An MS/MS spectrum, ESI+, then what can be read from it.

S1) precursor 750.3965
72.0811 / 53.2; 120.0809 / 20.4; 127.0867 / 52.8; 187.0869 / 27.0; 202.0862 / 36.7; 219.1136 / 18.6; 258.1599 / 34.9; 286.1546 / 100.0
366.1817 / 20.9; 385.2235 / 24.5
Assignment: Likely formula C42H51N7O6 ([M+H]+, ion C42H52N7O6+). Class: Polypeptides. RT 250 s.
Chance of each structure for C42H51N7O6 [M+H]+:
  COC(=O)C(Cc1c[nH]c2ccccc12)NC(=O)C(Cc1ccccc1)NC(=O)C(NC(=O)C(Cc1c[nH]c2ccccc12)NC(=O)C(N)C(C)C)C(C)C (in silico): 15%
  something else: 85%
Annotated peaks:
  385.2235 C21H29N4O3+
  366.1817 C21H24N3O3+
  286.1546 C16H20N3O2+
  258.1599 C15H20N3O+
  219.1136 C12H15N2O2+
  202.0862 C12H12NO2+
  187.0869 C11H11N2O+
  127.0867 C6H11N2O+
  120.0809 C8H10N+
  72.0811 C4H10N+

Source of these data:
Source: Mus musculus
MS platform: Q Exactive
Preparation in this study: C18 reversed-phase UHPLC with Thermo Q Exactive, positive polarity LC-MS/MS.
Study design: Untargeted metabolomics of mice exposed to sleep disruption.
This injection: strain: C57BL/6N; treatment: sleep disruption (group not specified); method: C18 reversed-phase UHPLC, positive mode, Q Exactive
Project: ONR MouseStudy
